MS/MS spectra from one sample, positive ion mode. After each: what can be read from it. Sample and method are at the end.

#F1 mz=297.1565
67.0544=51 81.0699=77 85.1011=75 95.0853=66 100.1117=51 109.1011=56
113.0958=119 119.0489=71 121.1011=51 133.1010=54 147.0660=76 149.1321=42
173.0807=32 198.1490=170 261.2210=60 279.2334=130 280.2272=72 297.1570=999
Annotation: Ion formula C16H22N2NaO2+; adduct and structure open. This ion alone may not settle the call. (p = 0.93). Retention 13.4 min.
Peak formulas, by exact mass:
  297.1570 C16H22N2NaO2+ (precursor)
  198.1490 C11H20NO2+ (C5H2NNa lost)
  173.0807 C9H12NNaO+•
  149.1321 C11H17+ (C5H5N2NaO2 lost)
  133.1010 C10H13+ (C6H9N2NaO2 lost)
  121.1011 C9H13+ (C7H9N2NaO2 lost)
  119.0489 C8H7O+ (C8H15N2NaO lost)
  113.0958 C7H13O+ (C9H9N2NaO lost)
  109.1011 C8H13+ (C8H9N2NaO2 lost)
  100.1117 C6H14N+ (C10H8NNaO2 lost)
  95.0853 C7H11+
  85.1011 C6H13+
  81.0699 C6H9+
  67.0544 C5H7+

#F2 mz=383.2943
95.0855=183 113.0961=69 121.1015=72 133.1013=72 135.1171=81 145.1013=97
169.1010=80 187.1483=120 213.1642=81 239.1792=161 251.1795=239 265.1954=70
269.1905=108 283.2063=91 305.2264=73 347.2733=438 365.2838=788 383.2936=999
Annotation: Ion formula C26H39O2+; adduct and structure open. (p = 0.99). Retention 13.4 min.
Peak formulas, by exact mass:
  383.2936 C26H39O2+ (precursor)
  365.2838 C26H37O+ (H2O lost)
  347.2733 C26H35+ (2 H2O lost)
  305.2264 C23H29+ (C3H10O2 lost)
  283.2063 C20H27O+ (C6H12O lost)
  269.1905 C19H25O+ (C7H14O lost)
  265.1954 C20H25+ (C6H14O2 lost)
  251.1795 C19H23+ (C7H16O2 lost)
  239.1792 C18H23+ (C8H16O2 lost)
  213.1642 C16H21+ (C10H18O2 lost)
  187.1483 C14H19+ (C12H20O2 lost)
  169.1010 C13H13+
  145.1013 C11H13+
  135.1171 C10H15+
  133.1013 C10H13+
  121.1015 C9H13+
  113.0961 C7H13O+
  95.0855 C7H11+

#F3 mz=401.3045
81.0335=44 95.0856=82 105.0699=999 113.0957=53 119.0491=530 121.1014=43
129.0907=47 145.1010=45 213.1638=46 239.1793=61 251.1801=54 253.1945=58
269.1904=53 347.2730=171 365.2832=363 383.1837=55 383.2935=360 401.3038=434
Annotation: Ion formula C26H41O3+; adduct and structure open. (p = 1.00). Retention 13.4 min.
Peak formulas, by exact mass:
  401.3038 C26H41O3+ (precursor)
  383.2935 C26H39O2+ (H2O lost)
  365.2832 C26H37O+ (2 H2O lost)
  347.2730 C26H35+ (3 H2O lost)
  269.1904 C19H25O+ (C7H16O2 lost)
  253.1945 C19H25+ (C7H16O3 lost)
  239.1793 C18H23+ (C8H18O3 lost)
  213.1638 C16H21+ (C10H20O3 lost)
  145.1010 C11H13+
  129.0907 C7H13O2+
  121.1014 C9H13+
  119.0491 C8H7O+
  113.0957 C7H13O+
  105.0699 C8H9+
  95.0856 C7H11+
  81.0335 C5H5O+

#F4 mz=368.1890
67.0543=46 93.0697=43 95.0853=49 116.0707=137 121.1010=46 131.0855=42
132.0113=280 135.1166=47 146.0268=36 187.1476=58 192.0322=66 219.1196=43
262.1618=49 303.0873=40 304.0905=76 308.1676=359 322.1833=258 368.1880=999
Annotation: Ion C19H30NO4S+, likely [M+H]+ of C19H29NO4S; structure open. (p = 0.89). Retention 13.4 min.
Peak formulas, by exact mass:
  368.1880 C19H30NO4S+ (precursor)
  322.1833 C18H28NO2S+ (CH2O2 lost)
  308.1676 C17H26NO2S+ (C2H4O2 lost)
  262.1618 C16H24NS+ (C3H6O4 lost)
  219.1196 C14H19S+ (C5H11NO4 lost)
  192.0322 C6H10NO4S+ (C13H20 lost)
  187.1476 C14H19+ (C5H11NO4S lost)
  146.0268 C5H8NO2S+
  135.1166 C10H15+
  132.0113 C4H6NO2S+
  131.0855 C10H11+
  121.1010 C9H13+
  116.0707 C5H10NO2+
  95.0853 C7H11+
  93.0697 C7H9+
  67.0543 C5H7+

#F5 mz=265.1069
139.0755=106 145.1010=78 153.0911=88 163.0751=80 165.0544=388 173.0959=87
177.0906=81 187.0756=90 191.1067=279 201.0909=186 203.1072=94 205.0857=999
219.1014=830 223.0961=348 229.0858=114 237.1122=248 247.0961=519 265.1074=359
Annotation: Ion formula C14H17O5+; adduct and structure open. (p = 1.00). Retention 13.4 min.
Peak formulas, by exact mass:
  265.1074 C14H17O5+ (precursor)
  247.0961 C14H15O4+ (H2O lost)
  237.1122 C13H17O4+ (CO lost)
  229.0858 C14H13O3+ (2 H2O lost)
  223.0961 C12H15O4+ (C2H2O lost)
  219.1014 C13H15O3+ (CH2O2 lost)
  205.0857 C12H13O3+ (C2H4O2 lost)
  203.1072 C13H15O2+ (CH2O3 lost)
  201.0909 C13H13O2+ (CH2O2 + H2O lost)
  191.1067 C12H15O2+ (C2H2O3 lost)
  187.0756 C12H11O2+ (C2H6O3 lost)
  177.0906 C11H13O2+ (C3H4O3 lost)
  173.0959 C12H13O+ (C2H4O4 lost)
  165.0544 C9H9O3+ (C5H8O2 lost)
  163.0751 C10H11O2+ (C4H6O3 lost)
  153.0911 C9H13O2+ (C5H4O3 lost)
  145.1010 C11H13+ (C3H4O5 lost)
  139.0755 C8H11O2+ (C6H6O3 lost)

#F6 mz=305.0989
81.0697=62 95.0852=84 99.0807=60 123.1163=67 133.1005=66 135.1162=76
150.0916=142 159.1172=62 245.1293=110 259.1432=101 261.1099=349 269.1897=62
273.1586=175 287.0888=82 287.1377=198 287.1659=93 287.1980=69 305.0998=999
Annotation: Ion C14H18NaO6+, likely [M+Na]+ of C14H18O6; structure open. (p = 0.91). Retention 13.4 min.
Peak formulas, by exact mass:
  305.0998 C14H18NaO6+ (precursor)
  287.0888 C14H16NaO5+ (H2O lost)
  261.1099 C13H18NaO4+ (CO2 lost)
  159.1172 C12H15+ (C2H3NaO6 lost)
  135.1162 C10H15+ (C4H3NaO6 lost)
  133.1005 C10H13+ (C4H5NaO6 lost)
  123.1163 C9H15+ (C5H3NaO6 lost)
  99.0807 C6H11O+
  95.0852 C7H11+
  81.0697 C6H9+

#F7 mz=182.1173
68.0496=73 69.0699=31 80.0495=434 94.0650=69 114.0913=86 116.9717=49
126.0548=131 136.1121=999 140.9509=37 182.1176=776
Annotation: Ion formula C10H16NO2+; adduct and structure open. Possibly formed in the source. (p = 1.00). Retention 13.4 min.
Peak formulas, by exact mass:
  182.1176 C10H16NO2+ (precursor)
  136.1121 C9H14N+ (CH2O2 lost)
  126.0548 C6H8NO2+ (C4H8 lost)
  114.0913 C6H12NO+ (C4H4O lost)
  94.0650 C6H8N+ (C4H8O2 lost)
  80.0495 C5H6N+ (C5H10O2 lost)
  68.0496 C4H6N+ (C6H10O2 lost)

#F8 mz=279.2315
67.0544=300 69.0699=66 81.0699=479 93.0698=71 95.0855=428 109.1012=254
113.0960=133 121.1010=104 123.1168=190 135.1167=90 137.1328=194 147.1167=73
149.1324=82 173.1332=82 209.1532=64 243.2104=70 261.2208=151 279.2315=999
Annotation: Ion formula C18H31O2+; adduct and structure open. (p = 1.00). Retention 13.4 min.
Peak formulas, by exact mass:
  279.2315 C18H31O2+ (precursor)
  261.2208 C18H29O+ (H2O lost)
  243.2104 C18H27+ (2 H2O lost)
  209.1532 C13H21O2+ (C5H10 lost)
  149.1324 C11H17+ (C7H14O2 lost)
  147.1167 C11H15+ (C7H16O2 lost)
  137.1328 C10H17+ (C8H14O2 lost)
  135.1167 C10H15+ (C8H16O2 lost)
  123.1168 C9H15+ (C9H16O2 lost)
  121.1010 C9H13+ (C9H18O2 lost)
  113.0960 C7H13O+ (C11H18O lost)
  109.1012 C8H13+ (C10H18O2 lost)
  95.0855 C7H11+ (C11H20O2 lost)
  93.0698 C7H9+ (C11H22O2 lost)
  81.0699 C6H9+ (C12H22O2 lost)
  69.0699 C5H9+
  67.0544 C5H7+

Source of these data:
Source: Homo sapiens
Material: stool
Extract: lyophilized
Treatment: omnivore diet
Method: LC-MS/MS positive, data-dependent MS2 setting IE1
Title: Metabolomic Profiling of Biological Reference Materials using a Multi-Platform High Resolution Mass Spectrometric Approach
Keywords: Metabolomics, Biofluid
